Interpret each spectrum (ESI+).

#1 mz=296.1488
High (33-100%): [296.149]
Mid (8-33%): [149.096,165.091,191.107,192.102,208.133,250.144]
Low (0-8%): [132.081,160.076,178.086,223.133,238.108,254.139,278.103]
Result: Ion C15H22NO5+, likely [M+H]+ of C15H21NO5; structure open. Observed at 188 s.
Peaks: 132.081 C9H10N+ | 149.096 C10H13O+ | 160.076 C10H10NO+ | 165.091 C10H13O2+ | 178.086 C10H12NO2+ | 191.107 C12H15O2+ | 192.102 C11H14NO2+ | 208.133 C12H18NO2+ | 223.133 C13H19O3+ | 238.108 C12H16NO4+ | 250.144 C14H20NO3+ | 254.139 C13H20NO4+ | 296.149 precursor

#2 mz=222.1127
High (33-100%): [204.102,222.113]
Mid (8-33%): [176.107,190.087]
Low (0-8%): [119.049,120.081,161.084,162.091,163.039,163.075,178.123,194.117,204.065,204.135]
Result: Composition C12H16NO3+; not identified further. Observed at 193 s.
Peaks: 119.049 C8H7O+ | 120.081 C8H10N+ | 162.091 C10H12NO+ | 163.039 C9H7O3+ | 163.075 C10H11O2+ | 176.107 C11H14NO+ | 178.123 C11H16NO+ | 190.087 C11H12NO2+ | 204.102 C12H14NO2+ | 222.113 precursor

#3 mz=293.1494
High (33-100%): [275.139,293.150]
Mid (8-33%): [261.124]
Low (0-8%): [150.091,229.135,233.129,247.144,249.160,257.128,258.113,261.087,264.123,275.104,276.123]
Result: Composition C15H21N2O4+; not identified further. Observed at 209 s.
Peaks: 150.091 C9H12NO+ | 233.129 C13H17N2O2+ | 247.144 C14H19N2O2+ | 249.160 C14H21N2O2+ | 257.128 C15H17N2O2+ | 258.113 C15H16NO3+ | 261.124 C14H17N2O3+ | 264.123 C14H18NO4+ | 275.139 C15H19N2O3+ | 276.123 C15H18NO4+ | 293.150 precursor

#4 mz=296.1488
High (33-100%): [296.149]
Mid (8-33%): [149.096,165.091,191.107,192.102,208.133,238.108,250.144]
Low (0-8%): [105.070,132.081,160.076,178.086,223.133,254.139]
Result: Composition C15H22NO5+; not identified further. Observed at 194 s.
Peaks: 105.070 C8H9+ | 132.081 C9H10N+ | 149.096 C10H13O+ | 160.076 C10H10NO+ | 165.091 C10H13O2+ | 178.086 C10H12NO2+ | 191.107 C12H15O2+ | 192.102 C11H14NO2+ | 208.133 C12H18NO2+ | 223.133 C13H19O3+ | 238.108 C12H16NO4+ | 250.144 C14H20NO3+ | 254.139 C13H20NO4+ | 296.149 precursor

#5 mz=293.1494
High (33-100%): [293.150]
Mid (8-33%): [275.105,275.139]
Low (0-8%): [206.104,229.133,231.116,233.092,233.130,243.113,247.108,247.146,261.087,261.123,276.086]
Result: Composition C15H21N2O4+; not identified further. Observed at 191 s.
Peaks: 206.104 C11H14N2O2+• | 229.133 C14H17N2O+ | 233.092 C12H13N2O3+ | 243.113 C14H15N2O2+ | 247.108 C13H15N2O3+ | 261.123 C14H17N2O3+ | 275.139 C15H19N2O3+ | 293.150 precursor

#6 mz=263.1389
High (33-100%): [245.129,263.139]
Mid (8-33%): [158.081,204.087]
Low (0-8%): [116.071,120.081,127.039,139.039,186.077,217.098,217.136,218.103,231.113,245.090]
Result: Composition C14H19N2O3+; not identified further. Observed at 190 s.
Peaks: 116.071 C5H10NO2+ | 120.081 C8H10N+ | 127.039 C6H7O3+ | 139.039 C7H7O3+ | 158.081 C7H12NO3+ | 217.098 C12H13N2O2+ | 231.113 C13H15N2O2+ | 245.129 C14H17N2O2+ | 263.139 precursor

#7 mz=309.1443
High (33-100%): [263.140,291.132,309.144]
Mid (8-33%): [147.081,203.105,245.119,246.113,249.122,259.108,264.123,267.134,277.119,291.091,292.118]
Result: Composition C15H21N2O5+; not identified further. Observed at 220 s.
Peaks: 147.081 C10H11O+ | 246.113 C14H16NO3+ | 259.108 C14H15N2O3+ | 263.140 C14H19N2O3+ | 264.123 C14H18NO4+ | 267.134 C13H19N2O4+ | 277.119 C14H17N2O4+ | 292.118 C15H18NO5+ | 309.144 precursor

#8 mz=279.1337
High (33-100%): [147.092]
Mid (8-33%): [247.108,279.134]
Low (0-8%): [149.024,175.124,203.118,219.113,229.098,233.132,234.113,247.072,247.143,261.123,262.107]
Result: Composition C14H19N2O4+; not identified further. Class: Nucleoside and nucleotide analogues. Observed at 199 s.
Peaks: 147.092 C9H11N2+ | 149.024 C8H5O3+ | 203.118 C12H15N2O+ | 247.108 C13H15N2O3+ | 261.123 C14H17N2O3+ | 279.134 precursor

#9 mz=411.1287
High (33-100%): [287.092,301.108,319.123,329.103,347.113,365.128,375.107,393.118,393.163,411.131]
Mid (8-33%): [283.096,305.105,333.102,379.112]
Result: Ion C19H23O10+, likely [M+H]+ of C19H22O10; structure open. Observed at 208 s.
Peaks: 283.096 C17H15O4+ | 287.092 C16H15O5+ | 301.108 C17H17O5+ | 329.103 C18H17O6+ | 347.113 C18H19O7+ | 375.107 C19H19O8+ | 393.118 C19H21O9+ | 411.131 precursor

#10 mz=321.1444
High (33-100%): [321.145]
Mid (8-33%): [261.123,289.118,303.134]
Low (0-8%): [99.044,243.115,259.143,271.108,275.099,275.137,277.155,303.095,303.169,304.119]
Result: Composition C16H21N2O5+; not identified further. Observed at 188 s.
Peaks: 99.044 C5H7O2+ | 261.123 C14H17N2O3+ | 271.108 C15H15N2O3+ | 277.155 C15H21N2O3+ | 289.118 C15H17N2O4+ | 303.134 C16H19N2O4+ | 304.119 C16H18NO5+ | 321.145 precursor

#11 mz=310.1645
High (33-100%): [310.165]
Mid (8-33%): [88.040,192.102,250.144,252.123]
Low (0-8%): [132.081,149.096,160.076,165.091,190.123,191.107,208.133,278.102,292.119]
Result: Composition C16H24NO5+; not identified further. Observed at 200 s.
Peaks: 88.040 C3H6NO2+ | 132.081 C9H10N+ | 149.096 C10H13O+ | 160.076 C10H10NO+ | 165.091 C10H13O2+ | 190.123 C12H16NO+ | 191.107 C12H15O2+ | 192.102 C11H14NO2+ | 208.133 C12H18NO2+ | 250.144 C14H20NO3+ | 252.123 C13H18NO4+ | 310.165 precursor

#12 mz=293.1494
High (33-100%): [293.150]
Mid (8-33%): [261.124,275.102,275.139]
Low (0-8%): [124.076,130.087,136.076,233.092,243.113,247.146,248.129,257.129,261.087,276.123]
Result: Composition C15H21N2O4+; not identified further. Observed at 203 s.
Peaks: 124.076 C7H10NO+ | 130.087 C6H12NO2+ | 136.076 C8H10NO+ | 233.092 C12H13N2O3+ | 243.113 C14H15N2O2+ | 248.129 C14H18NO3+ | 257.129 C15H17N2O2+ | 261.124 C14H17N2O3+ | 275.139 C15H19N2O3+ | 276.123 C15H18NO4+ | 293.150 precursor

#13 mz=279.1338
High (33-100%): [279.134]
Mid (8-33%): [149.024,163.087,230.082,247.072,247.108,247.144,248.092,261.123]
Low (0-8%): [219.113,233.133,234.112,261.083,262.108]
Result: Composition C14H19N2O4+; not identified further. Observed at 205 s.
Peaks: 149.024 C8H5O3+ | 163.087 C9H11N2O+ | 219.113 C12H15N2O2+ | 230.082 C13H12NO3+ | 234.112 C13H16NO3+ | 247.108 C13H15N2O3+ | 248.092 C13H14NO4+ | 261.123 C14H17N2O3+ | 262.108 C14H16NO4+ | 279.134 precursor

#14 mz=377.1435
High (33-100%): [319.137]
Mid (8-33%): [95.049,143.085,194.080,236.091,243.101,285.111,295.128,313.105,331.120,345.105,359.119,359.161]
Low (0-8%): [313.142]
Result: No confident match or formula. Observed at 212 s.

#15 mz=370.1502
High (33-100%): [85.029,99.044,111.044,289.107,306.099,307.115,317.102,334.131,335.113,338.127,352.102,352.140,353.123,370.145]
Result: Unknown. Observed at 216 s.

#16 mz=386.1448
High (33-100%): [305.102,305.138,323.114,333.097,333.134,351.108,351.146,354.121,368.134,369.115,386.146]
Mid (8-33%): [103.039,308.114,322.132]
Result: Composition C17H24NO9+; not identified further. Observed at 222 s.
Peaks: 103.039 C4H7O3+ | 305.102 C16H17O6+ | 308.114 C15H18NO6+ | 323.114 C16H19O7+ | 333.097 C17H17O7+ | 351.108 C17H19O8+ | 368.134 C17H22NO8+ | 386.146 precursor

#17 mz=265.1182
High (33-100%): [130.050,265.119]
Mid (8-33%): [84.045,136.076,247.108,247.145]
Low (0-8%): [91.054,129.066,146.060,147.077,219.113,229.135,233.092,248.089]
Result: Ion C13H17N2O4+, likely [M+H]+ of C13H16N2O4; structure open. Observed at 201 s.
Candidates for C13H16N2O4 [M+H]+, with the chance of each: Phenylacetylglutamine, NC(=O)CCC(NC(=O)Cc1ccccc1)C(=O)O: 36% | not listed: 64%
Peaks: 84.045 C4H6NO+ | 91.054 C7H7+ | 129.066 C5H9N2O2+ | 130.050 C5H8NO3+ | 136.076 C8H10NO+ | 146.060 C9H8NO+ | 147.077 C5H11N2O3+ | 219.113 C12H15N2O2+ | 233.092 C12H13N2O3+ | 247.108 C13H15N2O3+ | 265.119 precursor

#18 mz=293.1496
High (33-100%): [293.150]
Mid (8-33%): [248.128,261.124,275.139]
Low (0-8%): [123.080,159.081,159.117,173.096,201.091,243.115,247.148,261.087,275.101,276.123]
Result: Composition C15H21N2O4+; not identified further. Observed at 221 s.
Peaks: 123.080 C8H11O+ | 159.081 C11H11O+ | 159.117 C12H15+ | 173.096 C12H13O+ | 201.091 C13H13O2+ | 248.128 C14H18NO3+ | 261.124 C14H17N2O3+ | 275.139 C15H19N2O3+ | 276.123 C15H18NO4+ | 293.150 precursor

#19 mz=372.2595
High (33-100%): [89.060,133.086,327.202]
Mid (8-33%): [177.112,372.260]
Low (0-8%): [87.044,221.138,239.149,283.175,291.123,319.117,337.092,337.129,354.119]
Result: Ion C16H38NO8+, likely [M+NH4]+ of C16H34O8; structure open. Class: Organooxygen compounds. Observed at 199 s.
Candidates for C16H34O8 [M+NH4]+, with the chance of each: CCOCCOCCOCCOCCOCCOCCOCCO: 20% | not listed: 80%
Peaks: 89.060 C4H9O2+ | 133.086 C6H13O3+ | 177.112 C8H17O4+ | 239.149 C10H23O6+ | 283.175 C12H27O7+ | 327.202 C14H31O8+ | 372.260 precursor

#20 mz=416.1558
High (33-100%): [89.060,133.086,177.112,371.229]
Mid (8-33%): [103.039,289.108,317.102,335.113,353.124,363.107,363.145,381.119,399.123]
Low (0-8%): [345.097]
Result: Ion C18H26NO10+, likely [M+NH4]+ of C18H22O10; structure open. Observed at 213 s.
Peaks: 89.060 C4H9O2+ | 103.039 C4H7O3+ | 133.086 C6H13O3+ | 177.112 C8H17O4+ | 289.108 C16H17O5+ | 317.102 C17H17O6+ | 335.113 C17H19O7+ | 345.097 C18H17O7+ | 353.124 C17H21O8+ | 363.107 C18H19O8+ | 381.119 C18H21O9+

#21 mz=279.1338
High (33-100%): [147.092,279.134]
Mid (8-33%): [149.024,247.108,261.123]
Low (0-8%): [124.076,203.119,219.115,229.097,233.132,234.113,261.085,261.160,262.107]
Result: Composition C14H19N2O4+; not identified further. Observed at 193 s.
Peaks: 124.076 C7H10NO+ | 147.092 C9H11N2+ | 149.024 C8H5O3+ | 203.119 C12H15N2O+ | 229.097 C13H13N2O2+ | 234.113 C13H16NO3+ | 247.108 C13H15N2O3+ | 261.123 C14H17N2O3+ | 262.107 C14H16NO4+ | 279.134 precursor

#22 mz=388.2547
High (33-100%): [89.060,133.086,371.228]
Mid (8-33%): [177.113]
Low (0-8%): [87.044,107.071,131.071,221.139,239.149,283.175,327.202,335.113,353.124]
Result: Best structure, with high confidence: Octaethylene glycol, OCCOCCOCCOCCOCCOCCOCCOCCO (C16H34O9, [M+NH4]+). Class: Organooxygen compounds. Observed at 218 s.
Candidates for C16H34O9 [M+NH4]+, with the chance of each: Octaethylene glycol, OCCOCCOCCOCCOCCOCCOCCOCCO: 92% | not listed: 8%
Peaks: 89.060 C4H9O2+ | 133.086 C6H13O3+ | 177.113 C8H17O4+ | 371.228 C16H35O9+

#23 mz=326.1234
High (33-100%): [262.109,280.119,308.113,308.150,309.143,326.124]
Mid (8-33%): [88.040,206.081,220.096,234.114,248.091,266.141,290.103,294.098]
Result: Ion C15H20NO7+, likely [M+H]+ of C15H19NO7; structure open. Observed at 203 s.
Peaks: 88.040 C3H6NO2+ | 206.081 C11H12NO3+ | 220.096 C12H14NO3+ | 234.114 C13H16NO3+ | 248.091 C13H14NO4+ | 262.109 C14H16NO4+ | 280.119 C14H18NO5+ | 290.103 C15H16NO5+ | 294.098 C14H16NO6+ | 308.113 C15H18NO6+ | 326.124 precursor

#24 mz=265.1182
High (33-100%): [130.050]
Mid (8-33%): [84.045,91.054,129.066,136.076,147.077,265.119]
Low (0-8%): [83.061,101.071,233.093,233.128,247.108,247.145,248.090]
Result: Putatively Phenylacetylglutamine (C13H16N2O4, [M+H]+): N=C(O)CCC(N=C(O)Cc1ccccc1)C(=O)O Regioisomers cannot be ruled out by MS2. Belongs to Organic acids and derivatives > Carboxylic acids and derivatives. Observed at 206 s.
Peaks: 83.061 C4H7N2+ | 84.045 C4H6NO+ | 91.054 C7H7+ benzyl/tropylium | 101.071 C4H9N2O+ | 129.066 C5H9N2O2+ | 130.050 C5H8NO3+ | 136.076 C8H10NO+ | 147.077 C5H11N2O3+ | 247.108 C13H15N2O3+ | 265.119 precursor

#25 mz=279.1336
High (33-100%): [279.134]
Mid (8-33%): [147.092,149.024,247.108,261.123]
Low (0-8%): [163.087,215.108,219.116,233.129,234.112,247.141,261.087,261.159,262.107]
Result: Composition C14H19N2O4+; not identified further. Observed at 188 s.
Peaks: 147.092 C9H11N2+ | 149.024 C8H5O3+ | 163.087 C9H11N2O+ | 233.129 C13H17N2O2+ | 247.108 C13H15N2O3+ | 261.123 C14H17N2O3+ | 262.107 C14H16NO4+ | 279.134 precursor

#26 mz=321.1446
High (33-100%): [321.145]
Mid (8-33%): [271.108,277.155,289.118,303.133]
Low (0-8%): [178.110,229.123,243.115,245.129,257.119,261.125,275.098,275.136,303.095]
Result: Composition C16H21N2O5+; not identified further. Observed at 207 s.
Peaks: 178.110 C10H14N2O+• | 229.123 C15H17O2+ | 245.129 C14H17N2O2+ | 271.108 C15H15N2O3+ | 277.155 C15H21N2O3+ | 289.118 C15H17N2O4+ | 321.145 precursor

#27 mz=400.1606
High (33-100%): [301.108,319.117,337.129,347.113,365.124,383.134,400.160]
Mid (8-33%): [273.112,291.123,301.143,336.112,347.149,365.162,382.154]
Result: Ion C18H26NO9+, likely [M+NH4]+ of C18H22O9; structure open. Observed at 226 s.
Peaks: 273.112 C16H17O4+ | 291.123 C16H19O5+ | 301.108 C17H17O5+ | 319.117 C17H19O6+ | 337.129 C17H21O7+ | 347.113 C18H19O7+ | 365.124 C18H21O8+ | 383.134 C18H23O9+ | 400.160 precursor

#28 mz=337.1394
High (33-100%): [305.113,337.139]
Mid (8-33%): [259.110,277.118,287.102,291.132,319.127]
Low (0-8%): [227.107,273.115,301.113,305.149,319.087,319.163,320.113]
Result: Composition C16H21N2O6+; not identified further. Observed at 202 s.
Peaks: 227.107 C15H15O2+ | 277.118 C14H17N2O4+ | 287.102 C15H15N2O4+ | 305.113 C15H17N2O5+ | 320.113 C16H18NO6+ | 337.139 precursor

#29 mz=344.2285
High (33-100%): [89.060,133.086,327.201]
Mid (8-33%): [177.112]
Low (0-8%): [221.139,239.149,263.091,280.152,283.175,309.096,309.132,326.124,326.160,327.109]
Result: Best structure, with high confidence: heptaethylene glycol, OCCOCCOCCOCCOCCOCCOCCO (C14H30O8, [M+NH4]+). Class: Organooxygen compounds. Observed at 191 s.
Candidates for C14H30O8 [M+NH4]+, with the chance of each: heptaethylene glycol, OCCOCCOCCOCCOCCOCCOCCO: 94% | not listed: 6%
Peaks: 89.060 C4H9O2+ | 133.086 C6H13O3+ | 177.112 C8H17O4+ | 283.175 C12H27O7+ | 327.201 C14H31O8+

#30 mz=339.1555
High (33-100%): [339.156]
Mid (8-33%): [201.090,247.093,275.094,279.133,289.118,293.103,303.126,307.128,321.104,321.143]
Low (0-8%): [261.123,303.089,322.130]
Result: Composition C16H23N2O6+; not identified further. This ion alone may not settle the call. Observed at 202 s.
Peaks: 247.093 C9H15N2O6+ | 261.123 C14H17N2O3+ | 289.118 C15H17N2O4+ | 293.103 C15H17O6+ | 307.128 C15H19N2O5+ | 322.130 C16H20NO6+ | 339.156 precursor

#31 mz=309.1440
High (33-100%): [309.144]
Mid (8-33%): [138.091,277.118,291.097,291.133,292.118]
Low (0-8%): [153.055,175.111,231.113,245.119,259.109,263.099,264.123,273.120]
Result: Composition C15H21N2O5+; not identified further. Observed at 200 s.
Peaks: 138.091 C8H12NO+ | 153.055 C8H9O3+ | 175.111 C12H15O+ | 231.113 C13H15N2O2+ | 259.109 C14H15N2O3+ | 264.123 C14H18NO4+ | 277.118 C14H17N2O4+ | 291.133 C15H19N2O4+ | 292.118 C15H18NO5+ | 309.144 precursor

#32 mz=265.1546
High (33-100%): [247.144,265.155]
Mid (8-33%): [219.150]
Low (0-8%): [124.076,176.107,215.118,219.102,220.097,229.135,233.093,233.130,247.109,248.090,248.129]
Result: Composition C14H21N2O3+; not identified further. Observed at 190 s.
Peaks: 219.150 C13H19N2O+ | 233.130 C13H17N2O2+ | 247.144 C14H19N2O2+ | 265.155 precursor

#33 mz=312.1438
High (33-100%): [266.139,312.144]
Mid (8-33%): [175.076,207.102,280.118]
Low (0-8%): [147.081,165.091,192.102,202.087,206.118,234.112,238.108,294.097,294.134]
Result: Ion C15H22NO6+, likely [M+H]+ of C15H21NO6; structure open. Observed at 218 s.
Candidates for C15H21NO6 [M+H]+, with the chance of each: Domoic acid, CC(=CC=CC(C)C(=O)O)C1CNC(C(=O)O)C1CC(=O)O: 22% | not listed: 78%
Peaks: 147.081 C10H11O+ | 165.091 C10H13O2+ | 175.076 C11H11O2+ | 192.102 C11H14NO2+ | 202.087 C12H12NO2+ | 206.118 C12H16NO2+ | 207.102 C12H15O3+ | 234.112 C13H16NO3+ | 238.108 C12H16NO4+ | 266.139 C14H20NO4+ | 280.118 C14H18NO5+ | 294.134 C15H20NO5+ | 312.144 precursor

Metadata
Source given for the study: environmental samples
MS platform: Q-Exactive
Preparation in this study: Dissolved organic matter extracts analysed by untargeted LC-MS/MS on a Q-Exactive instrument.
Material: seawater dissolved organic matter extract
Method: Q-Exactive LC-MS/MS
Data set: DOM Scripps Pier - 02162016
